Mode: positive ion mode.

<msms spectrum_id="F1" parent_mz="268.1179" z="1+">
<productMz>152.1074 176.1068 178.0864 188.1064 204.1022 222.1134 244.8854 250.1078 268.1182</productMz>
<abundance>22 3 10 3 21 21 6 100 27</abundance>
<annotation>"C9H14NO+" "" "C10H12NO2+ (loss of C3H6O3)" "" "C12H14NO2+ (loss of CH2O2 + H2O)" "C12H16NO3+ (loss of CH2O2)" "" "C13H16NO4+ (loss of H2O)" "C13H18NO5+ precursor"</annotation>
</msms>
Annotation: Ion C13H18NO5+, likely [M+H]+ of C13H17NO5; structure open. Eluted at 43 s.

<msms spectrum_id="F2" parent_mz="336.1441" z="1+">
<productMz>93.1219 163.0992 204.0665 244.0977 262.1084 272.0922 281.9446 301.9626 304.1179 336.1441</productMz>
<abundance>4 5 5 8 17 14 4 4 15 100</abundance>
<annotation>"" "C10H13NO+•" "C11H10NO3+" "C14H14NO3+ (loss of C3H8O3)" "C14H16NO4+ (loss of C3H6O2)" "C15H14NO4+ (loss of C2H8O2)" "" "" "C16H18NO5+ (loss of CH4O)" "C17H22NO6+ precursor"</annotation>
</msms>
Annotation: Composition C17H22NO6+; not identified further. Another ion of the same compound would help confirm this. Eluted at 45 s.

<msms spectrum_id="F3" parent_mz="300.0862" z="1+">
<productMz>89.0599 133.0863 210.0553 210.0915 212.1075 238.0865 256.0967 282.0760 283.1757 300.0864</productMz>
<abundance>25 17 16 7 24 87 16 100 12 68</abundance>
<annotation>"" "" "C13H8NO2+ (loss of C3H6O3)" "C14H12NO+ (loss of C2H2O4)" "C14H14NO+ (loss of C2O4)" "C15H12NO2+ (loss of CH2O3)" "C15H14NO3+ (loss of CO2)" "C16H12NO4+ (loss of H2O)" "" "C16H14NO5+ precursor"</annotation>
</msms>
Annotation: Ion C16H14NO5+, likely [M+H]+ of C16H13NO5; structure open. Eluted at 51 s.

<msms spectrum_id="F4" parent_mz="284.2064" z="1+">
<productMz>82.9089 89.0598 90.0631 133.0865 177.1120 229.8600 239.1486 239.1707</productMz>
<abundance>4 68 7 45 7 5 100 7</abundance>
<annotation>"" "C4H9O2+" "" "C6H13O3+" "" "" "C10H23O6+ (loss of C2H7N)" ""</annotation>
</msms>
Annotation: Ion C12H30NO6+, likely [M+NH4]+ of C12H26O6; structure open. Likely class: Organooxygen compounds. Eluted at 60 s.
Candidates for C12H26O6 [M+NH4]+, with the chance of each: 3,6,9,12,15-Pentaoxaheptadecan-1-ol, CCOCCOCCOCCOCCOCCO 0.40; not listed 0.60

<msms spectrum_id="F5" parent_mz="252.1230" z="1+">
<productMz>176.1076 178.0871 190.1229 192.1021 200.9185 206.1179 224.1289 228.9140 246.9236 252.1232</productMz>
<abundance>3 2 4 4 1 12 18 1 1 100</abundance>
<annotation>"C11H14NO+ (loss of C2H4O3)" "C10H12NO2+ (loss of C3H6O2)" "C12H16NO+ (loss of CH2O3)" "C11H14NO2+ (loss of C2H4O2)" "" "C12H16NO2+ (loss of CH2O2)" "C12H18NO3+ (loss of CO)" "" "" "C13H18NO4+ precursor"</annotation>
</msms>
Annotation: Ion C13H18NO4+, likely [M+H]+ of C13H17NO4; structure open. Eluted at 72 s.

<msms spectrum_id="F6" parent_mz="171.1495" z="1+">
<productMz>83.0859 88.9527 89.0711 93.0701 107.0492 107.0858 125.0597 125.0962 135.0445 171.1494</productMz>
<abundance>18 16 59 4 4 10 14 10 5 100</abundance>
<annotation>"C6H11+ (loss of C3H8N2O)" "" "C3H9N2O+ (loss of C6H10)" "C7H9+ (loss of C2H10N2O)" "" "C8H11+ (loss of CH8N2O)" "" "C8H13O+ (loss of CH6N2)" "" "C9H19N2O+ precursor"</annotation>
</msms>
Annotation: Ion C9H19N2O+, likely [M+H]+ of C9H18N2O; structure open. Eluted at 74 s.

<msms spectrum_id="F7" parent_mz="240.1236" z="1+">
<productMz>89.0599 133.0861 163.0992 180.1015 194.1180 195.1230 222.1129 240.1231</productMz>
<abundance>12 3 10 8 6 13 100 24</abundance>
<annotation>"C4H9O2+" "" "" "C10H14NO2+ (loss of C2H4O2)" "C11H16NO2+ (loss of CH2O2)" "" "C12H16NO3+ (loss of H2O)" "C12H18NO4+ precursor"</annotation>
</msms>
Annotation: Ion C12H18NO4+, likely [M+H]+ of C12H17NO4; structure open. Eluted at 78 s.

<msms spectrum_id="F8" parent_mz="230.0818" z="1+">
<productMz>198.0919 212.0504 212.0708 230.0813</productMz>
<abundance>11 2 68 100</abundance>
<annotation>"" "" "C13H10NO2+ (loss of H2O)" "C13H12NO3+ precursor"</annotation>
</msms>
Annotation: Ion C13H12NO3+, likely [M+H]+ of C13H11NO3; structure open. Eluted at 84 s.

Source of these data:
MS platform: Q-Exactive
Study design: Non-targeted MS/MS screening of natural products from the methanotroph Methylobacter tundripaludum. Wild type, a knockout mutant and 15N-labelled cultures were analysed, along with chromatographic fractions for structure elucidation.
Preparation in this study: Q-Exactive LC-MS/MS with collision energy 15 or stepped; HPLC fractions of extract re-analysed.
Run type: pooled QC
Project: Methylobacter Natural Product Discovery
MassIVE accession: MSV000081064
